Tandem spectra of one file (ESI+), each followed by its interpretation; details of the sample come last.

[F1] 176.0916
[159.065,65] C7H11O4+ (NH3 lost),[158.089,5],[141.091,7],[141.055,43] C7H9O3+ (H2O + NH3 lost),[125.002,3],[114.063,11],
[113.060,100] C6H9O2+ (CH5NO2 lost),[100.047,25],[99.044,27] C5H7O2+ (C2H7NO2 lost),[95.049,8] C6H7O+ (CH7NO3 lost),[86.068,10],[85.065,7] C5H9O+ (C2H5NO3 lost)
Which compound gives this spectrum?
C7H14NO4+; most likely C7H10O4 as [M+NH4]+. No structure assigned. Estimated probability 0.96. RT 1.0 min.

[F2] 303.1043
[303.105,100] precursor,[271.079,2] C10H16NaO7+ (CH4O lost),[257.099,12] C10H18NaO6+ (CH2O2 lost),[243.084,8] C9H16NaO6+ (C2H4O2 lost),[241.105,1] C10H18NaO5+ (CH2O3 lost),[173.078,14] C6H14NaO4+ (C5H6O4 lost)
Identity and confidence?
C11H20NaO8+; most likely C11H20O8 as [M+Na]+. No structure assigned. Estimated probability 0.99. RT 1.0 min.

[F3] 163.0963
[148.063,15],[101.060,100] C5H9O2+ (C2H6O2 lost),[87.044,4] C4H7O2+ (C3H8O2 lost),[75.044,7] C3H7O2+ (C4H8O2 lost)
What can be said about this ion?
C7H15O4+; most likely C7H14O4 as [M+H]+. No structure assigned. Estimated probability 0.92. RT 1.0 min.
Candidates for C7H14O4 [M+H]+, with the chance of each: OCCOCC1COCCO1 (in silico) (0.15) | Oleandrose, COC(CC=O)C(O)C(C)O (0.03) | 5-(2-hydroxyethoxy)pentanoic acid, O=C(O)CCCCOCCO (0.03) | something else (0.79)

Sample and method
Sample origin: Homo sapiens
MS platform: Q Exactive
Study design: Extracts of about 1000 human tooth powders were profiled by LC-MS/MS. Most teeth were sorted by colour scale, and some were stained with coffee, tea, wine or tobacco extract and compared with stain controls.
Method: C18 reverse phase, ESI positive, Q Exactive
Material: tooth powder
Extract: methanol-water (1:1)
Clinical group: no disease reported
Data set: phase2 1000 teeth
